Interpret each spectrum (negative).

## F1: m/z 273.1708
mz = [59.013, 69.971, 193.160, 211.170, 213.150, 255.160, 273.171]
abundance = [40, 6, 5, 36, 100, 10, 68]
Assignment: Composition C14H25O5-; not identified further. Estimated probability 1.00.
Assigned peaks: 59.013: C2H3O2-; 193.160: C13H21O- (CH4O4 lost); 211.170: C13H23O2- (CH2O3 lost); 213.150: C12H21O3- (C2H4O2 lost); 255.160: C14H23O4- (H2O lost); 273.171: C14H25O5- (precursor)

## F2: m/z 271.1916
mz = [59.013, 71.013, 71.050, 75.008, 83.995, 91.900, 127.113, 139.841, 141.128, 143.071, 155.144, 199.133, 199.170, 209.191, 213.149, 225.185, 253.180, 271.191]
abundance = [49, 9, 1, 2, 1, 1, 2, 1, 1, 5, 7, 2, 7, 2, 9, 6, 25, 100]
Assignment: Composition C15H27O4-; not identified further. Estimated probability 1.00.
Assigned peaks: 59.013: C2H3O2-; 71.013: C3H3O2-; 75.008: C2H3O3-; 127.113: C8H15O-; 143.071: C7H11O3-; 155.144: C10H19O-; 199.170: C12H23O2- (C3H4O2 lost); 213.149: C12H21O3- (C3H6O lost); 225.185: C14H25O2- (CH2O2 lost); 253.180: C15H25O3- (H2O lost); 271.191: C15H27O4- (precursor)

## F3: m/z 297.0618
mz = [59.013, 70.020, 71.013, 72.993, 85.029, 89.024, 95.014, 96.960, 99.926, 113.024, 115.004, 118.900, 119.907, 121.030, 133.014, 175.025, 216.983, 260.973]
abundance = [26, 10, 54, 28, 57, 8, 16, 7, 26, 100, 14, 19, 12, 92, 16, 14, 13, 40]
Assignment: Ion C13H13O8-, likely [M-H]- of C13H14O8; structure open. Estimated probability 0.96.
Assigned peaks: 59.013: C2H3O2-; 71.013: C3H3O2-; 72.993: C2HO3-; 85.029: C4H5O2-; 89.024: C3H5O3-; 95.014: C5H3O2-; 113.024: C5H5O3-; 115.004: C4H3O4-; 121.030: C7H5O2-; 133.014: C4H5O5-; 175.025: C6H7O6-
Ranked candidates for C13H14O8 [M-H]-: Benzoyl glucuronide, O=C(OC1OC(C(=O)O)C(O)C(O)C1O)c1ccccc1, p=0.13; none of these, p=0.87

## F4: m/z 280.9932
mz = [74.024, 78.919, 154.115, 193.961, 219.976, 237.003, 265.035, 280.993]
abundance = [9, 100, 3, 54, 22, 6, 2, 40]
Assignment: Ion C11H10BrN2O2-, likely [M-H]- of C11H11BrN2O2; structure open. Class: Indoles and derivatives. Estimated probability 1.00.
Assigned peaks: 74.024: C2H4NO2-; 78.919: Br-; 193.961: C8H5BrN- (C3H5NO2 lost); 219.976: C10H7BrN- (CH3NO2 lost); 237.003: C10H10BrN2- (CO2 lost); 280.993: C11H10BrN2O2- (precursor)
Ranked candidates for C11H11BrN2O2 [M-H]-: 5-Bromo-tryptophan, NC(Cc1c[nH]c2ccc(Br)cc12)C(=O)O, p=0.18; 2-amino-3-(6-bromo-1H-indol-3-yl)propanoic acid, NC(Cc1c[nH]c2cc(Br)ccc12)C(=O)O, p=0.18; none of these, p=0.64

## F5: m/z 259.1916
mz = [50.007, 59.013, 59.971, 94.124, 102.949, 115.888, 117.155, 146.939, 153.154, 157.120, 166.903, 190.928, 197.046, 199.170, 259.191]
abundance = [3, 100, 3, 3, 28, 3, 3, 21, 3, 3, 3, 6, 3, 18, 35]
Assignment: No confident match or formula.

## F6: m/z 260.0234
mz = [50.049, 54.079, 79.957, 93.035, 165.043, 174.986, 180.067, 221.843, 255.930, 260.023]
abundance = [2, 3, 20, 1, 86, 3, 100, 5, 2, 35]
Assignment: Ion C9H10NO6S-, likely [M-H]- of C9H11NO6S; structure open. Estimated probability 1.00.
Assigned peaks: 165.043: C8H7NO3-•; 180.067: C9H10NO3- (SO3 lost); 260.023: C9H10NO6S- (precursor)
Ranked candidates for C9H11NO6S [M-H]-: (4-acetamido-2-methoxyphenyl) hydrogen sulfate, COc1cc(NC(C)=O)ccc1OS(=O)(=O)O, p=0.33; none of these, p=0.67

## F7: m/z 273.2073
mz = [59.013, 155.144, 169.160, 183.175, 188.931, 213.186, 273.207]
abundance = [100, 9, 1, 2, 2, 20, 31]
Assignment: Composition C15H29O4-; not identified further. Estimated probability 1.00.
Assigned peaks: 59.013: C2H3O2-; 155.144: C10H19O-; 213.186: C13H25O2- (C2H4O2 lost); 273.207: C15H29O4- (precursor)

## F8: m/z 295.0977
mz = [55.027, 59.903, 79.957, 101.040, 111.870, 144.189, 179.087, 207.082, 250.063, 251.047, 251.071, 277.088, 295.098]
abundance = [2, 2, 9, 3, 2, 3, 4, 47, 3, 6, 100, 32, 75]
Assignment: Ion C18H15O4-, likely [M-H]- of C18H16O4; structure open. Estimated probability 0.99.
Assigned peaks: 207.082: C15H11O- (C3H4O3 lost); 251.071: C16H11O3- (C2H4O lost); 295.098: C18H15O4- (precursor)

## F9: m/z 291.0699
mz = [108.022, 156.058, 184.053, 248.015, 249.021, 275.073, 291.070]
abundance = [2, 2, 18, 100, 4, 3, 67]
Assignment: [M-H]-, C15H16O4S, CC(C)Oc1ccc(S(=O)(=O)c2ccc(O)cc2)cc1, 4-((4-Isopropoxyphenyl)sulfonyl)phenol [level 2].
Assigned peaks: 184.053: C12H8O2-•; 248.015: C12H8O4S-•; 291.070: C15H15O4S- (precursor)

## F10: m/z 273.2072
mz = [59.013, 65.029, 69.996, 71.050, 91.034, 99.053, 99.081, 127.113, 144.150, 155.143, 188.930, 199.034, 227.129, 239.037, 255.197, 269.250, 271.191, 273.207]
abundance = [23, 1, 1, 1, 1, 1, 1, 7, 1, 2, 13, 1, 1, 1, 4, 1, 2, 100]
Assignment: Composition C15H29O4-; not identified further. Estimated probability 1.00.
Assigned peaks: 59.013: C2H3O2-; 71.050: C4H7O-; 99.081: C6H11O-; 127.113: C8H15O-; 155.143: C10H19O-; 255.197: C15H27O3- (H2O lost); 273.207: C15H29O4- (precursor)

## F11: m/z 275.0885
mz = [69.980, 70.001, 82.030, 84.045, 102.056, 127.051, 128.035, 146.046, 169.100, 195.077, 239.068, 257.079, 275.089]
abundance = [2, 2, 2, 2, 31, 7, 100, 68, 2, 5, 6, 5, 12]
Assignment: Composition C10H15N2O7-; not identified further. Estimated probability 1.00.
Assigned peaks: 102.056: C4H8NO2-; 127.051: C5H7N2O2-; 128.035: C5H6NO3-; 146.046: C5H8NO4-; 195.077: C9H11N2O3- (CH4O4 lost); 239.068: C10H11N2O5- (2 H2O lost); 275.089: C10H15N2O7- (precursor)

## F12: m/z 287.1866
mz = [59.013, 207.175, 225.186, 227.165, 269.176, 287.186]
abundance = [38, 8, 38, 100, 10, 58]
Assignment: Composition C15H27O5-; not identified further. Estimated probability 1.00.
Assigned peaks: 59.013: C2H3O2-; 207.175: C14H23O- (CH4O4 lost); 225.186: C14H25O2- (CH2O3 lost); 227.165: C13H23O3- (C2H4O2 lost); 269.176: C15H25O4- (H2O lost); 287.186: C15H27O5- (precursor)

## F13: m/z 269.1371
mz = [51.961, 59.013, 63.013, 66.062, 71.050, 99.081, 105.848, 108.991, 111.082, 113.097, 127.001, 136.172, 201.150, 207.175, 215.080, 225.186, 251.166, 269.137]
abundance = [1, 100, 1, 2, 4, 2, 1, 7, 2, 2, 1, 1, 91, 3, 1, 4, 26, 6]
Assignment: Unassigned.

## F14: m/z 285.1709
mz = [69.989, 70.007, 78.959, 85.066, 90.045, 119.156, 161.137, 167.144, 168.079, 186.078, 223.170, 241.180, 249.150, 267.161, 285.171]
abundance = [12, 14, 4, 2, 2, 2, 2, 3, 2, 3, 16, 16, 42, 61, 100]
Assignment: Ion C15H25O5-, likely [M-H]- of C15H26O5; structure open. Class: Fatty Acyls. Estimated probability 0.97.
Assigned peaks: 167.144: C11H19O-; 223.170: C14H23O2- (CH2O3 lost); 241.180: C14H25O3- (CO2 lost); 249.150: C15H21O3- (2 H2O lost); 267.161: C15H23O4- (H2O lost); 285.171: C15H25O5- (precursor)
Ranked candidates for C15H26O5 [M-H]-: 4-oxopentadecanedioic acid, O=C(O)CCCCCCCCCCC(=O)CCC(=O)O, p=0.44; 6-oxopentadecanedioic acid, O=C(O)CCCCCCCCC(=O)CCCCC(=O)O, p=0.03; 7-oxopentadecanedioic acid, O=C(O)CCCCCCCC(=O)CCCCCC(=O)O, p=0.03; none of these, p=0.50

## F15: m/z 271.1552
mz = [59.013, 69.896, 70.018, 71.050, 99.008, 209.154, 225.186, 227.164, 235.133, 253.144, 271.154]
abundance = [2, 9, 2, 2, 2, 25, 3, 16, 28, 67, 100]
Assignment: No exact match. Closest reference: 4-Oxododecanedioic acid, O=C(O)CCCCCCCC(=O)CCC(=O)O ([M-H]- 243.1238), shifted by +28.0313 (+C2H4). Likely C14H24O5, observed as [M-H]-. Suggests C2H4 more (chain two carbons longer, or two methyls). Treat the relationship as a lead only.
Assigned peaks: 59.013: C2H3O2-; 71.050: C4H7O-; 99.008: C4H3O3-; 209.154: C13H21O2- (CH2O3 lost); 227.164: C13H23O3- (CO2 lost); 235.133: C14H19O3- (2 H2O lost); 253.144: C14H21O4- (H2O lost); 271.154: C14H23O5- (precursor)

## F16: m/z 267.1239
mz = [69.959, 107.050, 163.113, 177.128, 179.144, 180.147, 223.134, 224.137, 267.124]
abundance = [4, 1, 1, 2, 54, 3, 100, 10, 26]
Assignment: Ion C14H19O5-, likely [M-H]- of C14H20O5; structure open. Estimated probability 0.99.
Assigned peaks: 179.144: C12H19O- (C2O4 lost); 223.134: C13H19O3- (CO2 lost); 267.124: C14H19O5- (precursor)
Ranked candidates for C14H20O5 [M-H]-: CCCCCc1oc(CCC(=O)O)c(C(=O)O)c1C, p=0.45; 2-(2-carboxyethyl)-4,5-dipropylfuran-3-carboxylic acid, CCCc1oc(CCC(=O)O)c(C(=O)O)c1CCC, p=0.04; none of these, p=0.51

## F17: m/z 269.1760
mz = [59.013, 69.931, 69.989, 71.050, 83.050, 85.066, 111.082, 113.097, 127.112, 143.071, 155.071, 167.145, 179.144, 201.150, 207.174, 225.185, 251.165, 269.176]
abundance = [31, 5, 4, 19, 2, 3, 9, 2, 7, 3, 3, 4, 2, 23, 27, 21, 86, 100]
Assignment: Ion C15H25O4-, likely [M-H]- of C15H26O4; structure open. Estimated probability 0.96.
Assigned peaks: 59.013: C2H3O2-; 71.050: C4H7O-; 111.082: C7H11O-; 127.112: C8H15O-; 167.145: C11H19O-; 201.150: C11H21O3- (C4H4O lost); 251.165: C15H23O3- (H2O lost); 269.176: C15H25O4- (precursor)

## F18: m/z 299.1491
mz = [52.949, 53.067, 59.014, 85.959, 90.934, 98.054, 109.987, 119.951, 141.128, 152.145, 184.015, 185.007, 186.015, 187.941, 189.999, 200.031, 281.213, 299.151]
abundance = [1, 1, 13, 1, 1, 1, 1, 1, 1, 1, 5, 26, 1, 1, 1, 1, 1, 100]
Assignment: Unknown.

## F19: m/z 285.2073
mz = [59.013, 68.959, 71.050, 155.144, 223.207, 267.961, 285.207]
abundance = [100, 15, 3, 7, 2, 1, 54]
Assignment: Ion C16H29O4-, likely [M-H]- of C16H30O4; structure open. Estimated probability 0.99.
Assigned peaks: 59.013: C2H3O2-; 155.144: C10H19O-; 285.207: C16H29O4- (precursor)

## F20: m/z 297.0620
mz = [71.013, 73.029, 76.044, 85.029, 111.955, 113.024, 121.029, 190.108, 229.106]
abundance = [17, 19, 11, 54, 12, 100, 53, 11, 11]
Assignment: Ion C13H13O8-, likely [M-H]- of C13H14O8; structure open. Estimated probability 0.95.
Assigned peaks: 71.013: C3H3O2-; 73.029: C3H5O2-; 85.029: C4H5O2-; 113.024: C5H5O3-; 121.029: C7H5O2-
Ranked candidates for C13H14O8 [M-H]-: Benzoyl glucuronide, O=C(OC1OC(C(=O)O)C(O)C(O)C1O)c1ccccc1, p=0.13; none of these, p=0.87

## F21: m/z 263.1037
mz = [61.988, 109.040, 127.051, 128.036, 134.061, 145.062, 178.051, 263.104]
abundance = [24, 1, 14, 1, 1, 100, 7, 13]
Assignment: Composition C13H15N2O4-; not identified further. Estimated probability 1.00.
Assigned peaks: 127.051: C5H7N2O2-; 145.062: C5H9N2O3-; 178.051: C9H8NO3- (C4H7NO lost); 263.104: C13H15N2O4- (precursor)

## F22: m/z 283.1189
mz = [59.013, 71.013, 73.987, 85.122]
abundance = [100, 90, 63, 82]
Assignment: Composition C14H19O6-; not identified further. Estimated probability 0.97.
Assigned peaks: 59.013: C2H3O2-; 71.013: C3H3O2-

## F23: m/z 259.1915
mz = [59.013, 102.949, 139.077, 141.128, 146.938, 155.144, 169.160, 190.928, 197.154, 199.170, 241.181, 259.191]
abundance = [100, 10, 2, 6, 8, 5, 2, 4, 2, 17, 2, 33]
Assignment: Composition C14H27O4-; not identified further. Estimated probability 1.00.
Assigned peaks: 59.013: C2H3O2-; 141.128: C9H17O-; 155.144: C10H19O-; 199.170: C12H23O2- (C2H4O2 lost); 259.191: C14H27O4- (precursor)

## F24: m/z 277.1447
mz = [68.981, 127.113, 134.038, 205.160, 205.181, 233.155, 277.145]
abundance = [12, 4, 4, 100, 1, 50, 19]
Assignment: Ion C16H21O4-, likely [M-H]- of C16H22O4; structure open. Estimated probability 0.98.
Assigned peaks: 127.113: C8H15O-; 205.160: C14H21O- (C2O3 lost); 233.155: C15H21O2- (CO2 lost); 277.145: C16H21O4- (precursor)

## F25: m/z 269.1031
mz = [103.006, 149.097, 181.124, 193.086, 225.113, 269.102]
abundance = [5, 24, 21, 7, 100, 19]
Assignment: Ion C13H17O6-, likely [M-H]- of C13H18O6; structure open. Estimated probability 1.00.
Assigned peaks: 149.097: C10H13O-; 181.124: C11H17O2- (C2O4 lost); 225.113: C12H17O4- (CO2 lost); 269.102: C13H17O6- (precursor)

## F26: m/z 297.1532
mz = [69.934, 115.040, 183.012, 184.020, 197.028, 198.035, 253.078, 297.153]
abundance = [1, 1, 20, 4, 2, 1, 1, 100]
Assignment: Ion C16H25O3S-, likely [M-H]- of C16H26O3S; structure open. Estimated probability 0.99.
Assigned peaks: 115.040: C5H7O3-; 183.012: C8H7O3S-; 184.020: C8H8O3S-•; 197.028: C9H9O3S-; 297.153: C16H25O3S- (precursor)
Ranked candidates for C16H26O3S [M-H]-: 4-decan-3-ylbenzenesulfonic acid, CCCCCCCC(CC)c1ccc(S(=O)(=O)O)cc1, p=0.19; 4-decan-2-ylbenzenesulfonic acid, CCCCCCCCC(C)c1ccc(S(=O)(=O)O)cc1, p=0.07; 4-decylbenzenesulfonic acid, CCCCCCCCCCc1ccc(S(=O)(=O)O)cc1, p=0.05; 4-decan-5-ylbenzenesulfonic acid, CCCCCC(CCCC)c1ccc(S(=O)(=O)O)cc1, p=0.04; C10-LAS, CCCCCCC(CCC)c1ccc(S(=O)(=O)O)cc1, p=0.04; none of these, p=0.61

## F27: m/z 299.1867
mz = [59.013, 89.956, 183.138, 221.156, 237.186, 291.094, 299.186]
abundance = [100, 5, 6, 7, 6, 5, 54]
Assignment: Ion C16H27O5-, likely [M-H]- of C16H28O5; structure open. Estimated probability 0.95.
Assigned peaks: 59.013: C2H3O2-; 183.138: C11H19O2-; 237.186: C15H25O2- (CH2O3 lost); 299.186: C16H27O5- (precursor)

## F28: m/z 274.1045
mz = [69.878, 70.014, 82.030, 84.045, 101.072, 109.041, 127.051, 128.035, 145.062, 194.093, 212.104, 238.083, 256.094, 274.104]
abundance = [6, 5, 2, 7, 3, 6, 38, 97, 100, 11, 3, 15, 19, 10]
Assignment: Composition C10H16N3O6-; not identified further. Estimated probability 1.00.
Assigned peaks: 84.045: C4H6NO-; 109.041: C5H5N2O-; 127.051: C5H7N2O2-; 128.035: C5H6NO3-; 145.062: C5H9N2O3-; 194.093: C9H12N3O2- (CH4O4 lost); 238.083: C10H12N3O4- (2 H2O lost); 256.094: C10H14N3O5- (H2O lost); 274.104: C10H16N3O6- (precursor)

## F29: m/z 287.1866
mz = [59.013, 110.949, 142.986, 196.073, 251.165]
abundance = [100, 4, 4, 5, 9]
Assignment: Ion C15H27O5-, likely [M-H]- of C15H28O5; structure open. Estimated probability 0.91.
Assigned peaks: 59.013: C2H3O2-; 251.165: C15H23O3- (2 H2O lost)
